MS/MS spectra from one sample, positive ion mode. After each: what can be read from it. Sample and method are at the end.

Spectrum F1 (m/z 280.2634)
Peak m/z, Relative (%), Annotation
55.0553, 22, C4H7+
56.0506, 4, 
57.0708, 19, C4H9+
67.0551, 44, C5H7+
69.0707, 45, C5H9+
71.0863, 11, C5H11+
79.0549, 6, C6H7+
81.0707, 63, C6H9+
83.0863, 37, C6H11+
86.0609, 4, C4H8NO+
93.0704, 17, C7H9+
95.0862, 59, C7H11+
97.0655, 5, C6H9O+
97.1016, 20, C7H13+
100.0764, 4, C5H10NO+
105.0703, 11, C8H9+
107.0859, 17, C8H11+
109.1016, 31, C8H13+
111.0812, 9, C7H11O+
111.1175, 4, C8H15+
114.0916, 6, C6H12NO+
119.0858, 12, C9H11+
121.1015, 14, C9H13+
123.1170, 16, C9H15+
125.0963, 4, C8H13O+
133.1015, 13, C10H13+
135.1174, 5, C10H15+
147.1165, 12, C11H15+
156.1384, 4, C9H18NO+
161.1326, 6, 
163.1495, 4, 
165.1635, 4, C12H21+
179.1806, 5, C13H23+
245.2260, 31, C18H29+ (H2O + NH3 lost)
263.2367, 36, C18H31O+ (NH3 lost)
280.2634, 100, precursor
Annotation: The ion is C18H34NO+. Class: Fatty Acyls. Energy setting: 27.5.

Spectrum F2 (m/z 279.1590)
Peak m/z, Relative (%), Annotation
57.0345, 19, C3H5O+
67.0551, 20, C5H7+
79.0550, 24, C6H7+
81.0342, 22, C5H5O+
81.0707, 18, C6H9+
91.0548, 24, C7H7+
93.0706, 24, C7H9+
95.0493, 8, C6H7O+
95.0860, 9, C7H11+
103.0548, 9, C8H7+
105.0705, 24, C8H9+
107.0495, 8, C7H7O+
107.0858, 9, C8H11+
109.0652, 5, C7H9O+
117.0702, 67, C9H9+
119.0859, 14, C9H11+
121.0652, 12, C8H9O+
121.1012, 15, C9H13+
131.0857, 75, C10H11+
133.1014, 19, C10H13+
135.1171, 27, C10H15+
141.0701, 15, C11H9+
143.0860, 9, C11H11+
145.0648, 11, C10H9O+
145.1013, 27, C11H13+
149.0231, 7, C8H5O3+
149.0959, 9, C10H13O+
157.1009, 7, C12H13+
159.1169, 100, C12H15+
169.1013, 29, C13H13+
177.1279, 22, C12H17O+
187.1117, 44, C13H15O+ (C3H8O3 lost)
205.1227, 15, C13H17O2+ (C3H6O2 lost)
223.1321, 6, 
261.1476, 5, 
279.1586, 69, precursor
Annotation: The ion is C16H23O4+. Energy setting: 27.5.

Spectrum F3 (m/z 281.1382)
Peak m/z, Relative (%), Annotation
57.0345, 17, C3H5O+
61.0294, 13, C2H5O2+
69.0343, 39, C4H5O+
71.0499, 4, C4H7O+
81.0342, 7, C5H5O+
83.0500, 17, C5H7O+
85.0290, 14, C4H5O2+
91.0397, 8, C3H7O3+
91.0548, 4, C7H7+
95.0861, 4, 
107.0860, 74, C8H11+
111.0445, 10, C6H7O2+
119.0860, 8, C9H11+
129.0547, 11, C6H9O3+
135.0805, 100, C9H11O+
147.0649, 7, C6H11O4+
Annotation: The ion is C15H21O5+. Energy setting: 27.5.
Candidates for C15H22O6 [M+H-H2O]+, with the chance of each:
Cc1ccc(C2OC(CO)C(O)C(C(O)CO)O2)cc1C 0.27
Cc1ccc(C2OCC(O)C(C(O)C(O)CO)O2)cc1C 0.09
Cc1ccc(C2OCC(O)C(C(O)C(O)CO)O2)c(C)c1 0.07
none of these 0.57

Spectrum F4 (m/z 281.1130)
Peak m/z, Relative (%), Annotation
56.0505, 20, 
70.0295, 5, C3H4NO+
74.0608, 29, 
88.0400, 25, C3H6NO2+
91.0548, 40, C7H7+
103.0551, 4, C8H7+
118.0656, 4, 
120.0810, 100, C8H10N+
121.0843, 15, 
130.0655, 5, C9H8N+
131.0490, 5, C9H7O+
136.0618, 23, 
162.0411, 11, 
166.0862, 42, C9H12NO2+
167.0899, 4, 
172.0759, 6, C11H10NO+
175.0867, 17, C10H11N2O+
178.1053, 5, 
182.0598, 5, C12H8NO+ (CH9NO4 lost)
200.0708, 17, C12H10NO2+ (CH7NO3 lost)
221.0922, 7, C11H13N2O3+ (C2H4O2 lost)
235.1074, 14, C12H15N2O3+ (CH2O2 lost)
246.0759, 9, C13H12NO4+ (H2O + NH3 lost)
263.1021, 4, C13H15N2O4+ (H2O lost)
281.1137, 18, precursor
Annotation: Level 3: C13H16N2O5 | [M+H]+ | Asp-Phe or isomer | c1ccccc1CC(NC(=O)C(N)CC(=O)O)C(=O)O. Compound class: Carboxylic acids and derivatives. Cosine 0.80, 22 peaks. Energy setting: 27.5.

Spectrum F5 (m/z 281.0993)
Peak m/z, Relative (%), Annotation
83.0862, 4, 
91.0549, 4, 
120.0663, 6, C4H10NO3+
120.0810, 20, 
121.0846, 5, 
136.0620, 100, C5H6N5+
162.0411, 49, C6H4N5O+
166.0862, 7, 
281.0974, 14, precursor
Annotation: C10H13N6O4+; most likely C10H12N6O4 as [M+H]+. No structure assigned. Energy setting: 27.5.
Candidates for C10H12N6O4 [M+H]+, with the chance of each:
3-hydroxy-2-(7H-purin-6-ylcarbamoylamino)butanoic acid, CC(O)C(NC(=O)Nc1ncnc2nc[nH]c12)C(=O)O 0.47
none of these 0.53

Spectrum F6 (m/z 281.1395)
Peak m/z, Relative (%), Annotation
55.0552, 2, C4H7+
67.0551, 2, C5H7+
69.0706, 6, C5H9+
71.0862, 1, C5H11+
81.0705, 6, C6H9+
83.0862, 2, C6H11+
93.0706, 2, C7H9+
95.0862, 7, C7H11+
97.1015, 2, 
109.1014, 5, C8H13+
123.1173, 2, 
159.0795, 9, C9H9N3+•
197.1079, 5, C13H13N2+ (C3H4N2O lost)
209.1076, 4, C14H13N2+ (C2H4N2O lost)
211.0869, 9, C13H11N2O+ (C3H6N2 lost)
211.1239, 7, C14H15N2+ (C2H2N2O lost)
212.0939, 2, 
212.1295, 4, 
221.0948, 2, 
224.1056, 5, C13H12N4+•
225.1024, 25, C14H13N2O+ (C2H4N2 lost)
226.0974, 2, C13H12N3O+ (C3H5N lost)
236.1186, 2, C15H14N3+ (CH3NO lost)
237.0772, 3, C13H9N4O+ (C3H8 lost)
238.1211, 6, C14H14N4+•
239.1191, 14, C15H15N2O+ (CH2N2 lost)
240.1260, 20, C15H16N2O+•
251.0925, 17, C14H11N4O+ (C2H6 lost)
252.1003, 19, C14H12N4O+•
253.1083, 4, C14H13N4O+ (C2H4 lost)
253.1445, 5, C15H17N4+ (CO lost)
254.1285, 7, C15H16N3O+ (HCN lost)
264.1122, 4, 
265.1083, 9, C15H13N4O+ (CH4 lost)
266.1161, 32, C15H14N4O+•
281.1396, 100, precursor
Annotation: Tentative composition C16H17N4O+. Energy setting: 27.5.

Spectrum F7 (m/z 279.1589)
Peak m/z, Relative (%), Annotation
55.0187, 5, C3H3O+
55.0552, 4, 
57.0344, 16, C3H5O+
67.0551, 22, C5H7+
69.0707, 6, C5H9+
79.0550, 26, C6H7+
81.0342, 22, C5H5O+
81.0706, 22, C6H9+
91.0548, 30, C7H7+
93.0704, 26, C7H9+
95.0496, 11, C6H7O+
95.0859, 9, C7H11+
103.0548, 7, C8H7+
105.0703, 24, C8H9+
107.0858, 12, C8H11+
117.0701, 66, C9H9+
119.0861, 11, C9H11+
121.0647, 14, C8H9O+
121.1014, 17, C9H13+
131.0856, 70, C10H11+
133.1015, 14, C10H13+
135.1170, 28, C10H15+
141.0701, 13, C11H9+
143.0860, 9, C11H11+
145.0645, 6, C10H9O+
145.1009, 23, C11H13+
149.0231, 13, C8H5O3+
149.0962, 8, C10H13O+
157.1010, 7, C12H13+
159.1168, 100, C12H15+
169.1013, 23, C13H13+
177.1272, 24, C12H17O+
187.1119, 34, C13H15O+ (C3H8O3 lost)
205.1231, 18, C13H17O2+ (C3H6O2 lost)
261.1492, 4, 
279.1594, 69, precursor
Annotation: The ion is C16H23O4+. Energy setting: 27.5.

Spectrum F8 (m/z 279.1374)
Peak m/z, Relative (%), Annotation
55.0552, 28, C4H7+
56.9658, 5, 
58.9959, 6, C2H3S+
76.0223, 4, C2H6NS+
83.0862, 35, C6H11+
86.9905, 8, C3H3OS+
116.0168, 66, C4H6NOS+
144.0115, 33, C5H6NO2S+
149.0234, 12, C8H5O3+
159.0839, 8, C8H15OS+
162.0220, 100, C5H8NO3S+
177.0224, 4, 
195.0330, 4, 
262.1108, 31, C11H20NO4S+ (NH3 lost)
279.1362, 4, precursor
Annotation: The ion is C11H23N2O4S+. Class: Carboxylic acids and derivatives. Energy setting: 27.5.

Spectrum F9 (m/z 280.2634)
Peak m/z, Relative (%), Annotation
55.0553, 47, C4H7+
57.0709, 31, C4H9+
67.0552, 63, C5H7+
69.0708, 77, C5H9+
71.0864, 6, C5H11+
79.0550, 10, C6H7+
81.0706, 96, C6H9+
83.0861, 54, C6H11+
84.0815, 8, C5H10N+
91.0550, 21, C7H7+
93.0705, 29, C7H9+
95.0860, 100, C7H11+
97.0653, 17, C6H9O+
97.1016, 41, C7H13+
100.0763, 7, C5H10NO+
105.0705, 20, C8H9+
107.0861, 25, C8H11+
109.1016, 65, C8H13+
111.0809, 7, C7H11O+
111.1171, 8, C8H15+
114.0917, 9, C6H12NO+
119.0858, 22, C9H11+
121.1013, 21, C9H13+
123.1172, 31, C9H15+
125.0965, 6, C8H13O+
133.1007, 27, C10H13+
135.1170, 20, C10H15+
147.1169, 21, C11H15+
151.1123, 6, C10H15O+
161.1326, 15, 
175.1483, 16, 
179.1799, 8, C13H23+
189.1636, 6, 
245.2263, 60, C18H29+ (H2O + NH3 lost)
263.2366, 66, C18H31O+ (NH3 lost)
280.2636, 88, precursor
Annotation: The ion is C18H34NO+. Class: Fatty Acyls. Energy setting: 27.5.

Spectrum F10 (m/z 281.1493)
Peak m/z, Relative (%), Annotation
72.0816, 10, C4H10N+ valine immonium
91.0548, 7, C7H7+ benzyl/tropylium
119.0494, 9, C8H7O+
136.0758, 100, C8H10NO+ tyrosine immonium
281.1497, 9, precursor
Annotation: C14H20N2O4, seen as [M+H]+. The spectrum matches Tyrosyl-Valine, CC(C)C(NC(=O)C(N)Cc1ccc(O)cc1)C(=O)O (MSI level 2). (Organic acids and derivatives > Carboxylic acids and derivatives). Energy setting: 27.5.

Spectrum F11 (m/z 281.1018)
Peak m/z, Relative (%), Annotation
69.0706, 3, 
91.0548, 4, 
95.0860, 3, 
97.0288, 9, C5H5O2+
119.0494, 100, C8H7O+
127.0393, 3, 
Annotation: The ion is C14H17O6+. Energy setting: 27.5.

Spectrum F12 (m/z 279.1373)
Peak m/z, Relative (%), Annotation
56.0504, 18, C3H6N+
74.0245, 39, C2H4NO2+
75.0272, 17, 
84.0451, 10, C4H6NO+
86.0971, 78, C5H12N+
98.9759, 12, 
102.0555, 3, 
104.0533, 7, C4H10NS+
116.9859, 7, 
130.0500, 37, C5H8NO3+
149.0240, 22, C8H5O3+
158.9966, 8, 
163.0273, 6, 
166.0534, 100, C5H12NO3S+
177.0068, 9, 
180.1020, 7, C10H14NO2+ (CH9NO2S lost)
215.1391, 27, C10H19N2O3+ (CH4OS lost)
279.1377, 53, precursor
Annotation: C11H23N2O4S+; most likely C11H22N2O4S as [M+H]+. No structure assigned. Class: Carboxylic acids and derivatives. Energy setting: 27.5.
Candidates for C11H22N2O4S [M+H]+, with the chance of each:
Ile-Met(O), CCC(C)C(N)C(=O)NC(CC[S+](C)[O-])C(=O)O 0.32
CC(C)CC(N)C(=O)NC(CCS(C)=O)C(=O)O 0.09
none of these 0.59

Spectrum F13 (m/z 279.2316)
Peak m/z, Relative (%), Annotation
55.0188, 17, C3H3O+
55.0552, 21, C4H7+
57.0707, 9, C4H9+
67.0551, 59, C5H7+
69.0708, 25, C5H9+
71.0500, 4, C4H7O+
79.0549, 16, C6H7+
81.0706, 69, C6H9+
83.0500, 5, C5H7O+
83.0862, 16, C6H11+
85.0656, 11, C5H9O+
91.0548, 4, C7H7+
93.0704, 28, C7H9+
95.0861, 63, C7H11+
97.0652, 10, C6H9O+
97.1017, 9, C7H13+
107.0860, 22, C8H11+
109.1016, 32, C8H13+
119.0862, 3, C9H11+
121.1013, 19, C9H13+
123.1171, 17, C9H15+
125.0963, 18, C8H13O+
131.0853, 3, C10H11+
133.1012, 5, C10H13+
135.1170, 25, C10H15+
137.1326, 4, C10H17+
147.1168, 4, C11H15+
159.1170, 5, 
161.1331, 3, C12H17+
181.1221, 4, C11H17O2+ (C7H14 lost)
195.1395, 3, 
197.1547, 3, C12H21O2+ (C6H10 lost)
209.1548, 3, C13H21O2+ (C5H10 lost)
251.2371, 3, C17H31O+ (CO lost)
261.2218, 11, C18H29O+ (H2O lost)
279.2316, 100, precursor
Annotation: The ion is C18H31O2+. Energy setting: 27.5.

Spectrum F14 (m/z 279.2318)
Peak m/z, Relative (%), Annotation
55.0189, 47, C3H3O+
55.0552, 28, C4H7+
57.0344, 4, 
57.0708, 16, C4H9+
67.0551, 67, C5H7+
69.0707, 100, C5H9+
71.0499, 4, 
71.0862, 4, 
79.0549, 26, C6H7+
81.0706, 77, C6H9+
83.0498, 12, C5H7O+
83.0862, 48, C6H11+
85.0655, 4, C5H9O+
85.1017, 3, 
93.0704, 56, C7H9+
95.0861, 67, C7H11+
97.0655, 20, C6H9O+
97.1017, 12, C7H13+
107.0860, 36, C8H11+
109.1016, 41, C8H13+
111.0808, 6, C7H11O+
111.1168, 3, 
121.1015, 34, C9H13+
123.1172, 5, C9H15+
135.1171, 32, C10H15+
137.1326, 6, C10H17+
147.1166, 4, 
149.0237, 19, 
149.0961, 5, C10H13O+
153.1274, 54, C10H17O+
163.1481, 10, C12H19+
181.1590, 12, C12H21O+ (C6H10O lost)
233.2259, 6, C17H29+ (CH2O2 lost)
243.2112, 6, C18H27+ (2 H2O lost)
261.2213, 15, C18H29O+ (H2O lost)
279.2317, 45, precursor
Annotation: The ion is C18H31O2+. Class: Fatty Acyls. Energy setting: 27.5.

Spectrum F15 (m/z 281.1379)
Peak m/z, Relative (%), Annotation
55.0551, 5, C4H7+
57.0344, 17, C3H5O+
61.0294, 14, C2H5O2+
69.0344, 46, C4H5O+
73.0291, 5, C3H5O2+
81.0342, 5, C5H5O+
83.0499, 17, C5H7O+
85.0291, 18, C4H5O2+
91.0396, 7, C3H7O3+
91.0548, 6, C7H7+
107.0860, 92, C8H11+
111.0444, 10, C6H7O2+
119.0859, 11, C9H11+
129.0547, 11, C6H9O3+
135.0805, 100, C9H11O+
147.0651, 6, C6H11O4+
Annotation: The ion is C15H21O5+. Energy setting: 27.5.
Candidates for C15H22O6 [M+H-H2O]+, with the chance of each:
Cc1ccc(C2OC(CO)C(O)C(C(O)CO)O2)cc1C 0.27
Cc1ccc(C2OCC(O)C(C(O)C(O)CO)O2)cc1C 0.09
Cc1ccc(C2OCC(O)C(C(O)C(O)CO)O2)c(C)c1 0.07
none of these 0.57

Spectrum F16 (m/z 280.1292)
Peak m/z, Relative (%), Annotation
70.0295, 8, C3H4NO+
70.0660, 5, C4H8N+
84.0814, 8, C5H10N+
87.0559, 48, C3H7N2O+
91.0548, 36, C7H7+ benzyl/tropylium
103.0545, 10, C8H7+
107.0495, 5, C7H7O+
120.0810, 59, C8H10N+ phenylalanine immonium
129.1022, 4, 
130.0653, 12, C9H8N+
131.0492, 17, C9H7O+
157.0651, 7, C11H9O+
166.0863, 26, C9H12NO2+ from *NC(Cc1ccccc1)C(=O)O
172.0756, 14, C11H10NO+
175.0867, 85, C10H11N2O+
182.0603, 19, C12H8NO+ (CH10N2O3 lost)
200.0707, 100, C12H10NO2+ (CH8N2O2 lost)
216.1788, 5, 
217.0974, 6, C12H13N2O2+ (CH5NO2 lost)
221.0919, 32, C11H13N2O3+ from *C(N)C(=O)NC(Cc1ccccc1)C(=O)O
234.1229, 8, 
245.0921, 10, C13H13N2O3+ (H2O + NH3 lost)
246.0759, 51, 
262.1176, 5, 
263.1028, 29, C13H15N2O4+ (NH3 lost)
280.1293, 10, precursor
Annotation: Neutral formula C13H17N3O4 ([M+H]+); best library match asparaginyl-phenylalanine, SMILES NC(=O)CC(N)C(=O)NC(Cc1ccccc1)C(=O)O. Energy setting: 27.5.

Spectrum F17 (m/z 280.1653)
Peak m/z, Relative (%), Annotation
80.0500, 2, C5H6N+
110.0716, 3, C5H8N3+
122.0714, 7, C6H8N3+
123.0794, 3, 
134.0711, 5, C7H8N3+
136.0869, 3, C7H10N3+
146.0712, 12, C8H8N3+
174.1273, 4, C12H16N+
184.1118, 1, 
202.1224, 3, C13H16NO+ (CH6N2O2 lost)
206.1651, 3, C12H20N3+ (C2H2O3 lost)
216.1487, 6, 
226.1330, 5, 
234.1598, 14, C13H20N3O+ (CH2O2 lost)
236.1396, 2, C12H18N3O2+ (C2H4O lost)
244.1444, 43, C14H18N3O+ (2 H2O lost)
252.1697, 5, 
262.1552, 23, C14H20N3O2+ (H2O lost)
280.1654, 100, precursor
Annotation: The ion is C14H22N3O3+. Energy setting: 27.5.

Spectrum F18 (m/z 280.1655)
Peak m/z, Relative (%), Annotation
55.0551, 7, C4H7+
67.0551, 4, 
81.0705, 10, C6H9+
83.0861, 7, C6H11+
93.0704, 7, C7H9+
94.0408, 14, C4H4N3+
112.0506, 8, C4H6N3O+
138.0664, 12, C6H8N3O+
140.0455, 3, 
150.0664, 28, C7H8N3O+
160.0872, 3, 
174.1030, 4, 
202.1342, 35, C12H16N3+ (C2H6O3 lost)
212.1176, 11, C13H14N3+ (CH8O3 lost)
220.1449, 15, C12H18N3O+ (C2H4O2 lost)
230.1288, 60, C13H16N3O+ (CH6O2 lost)
248.1392, 100, C13H18N3O2+ (CH4O lost)
248.1647, 4, 
263.2018, 3, 
280.1655, 77, precursor
Annotation: C14H22N3O3+; most likely C14H21N3O3 as [M+H]+. No structure assigned. Energy setting: 27.5.

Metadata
Species named by the depositors: Astragalus membranaceus
Acquired on: Q Exactive
Title: Reference metabolome of Astragalus membranaceus, several tissues, redundant spectra removed
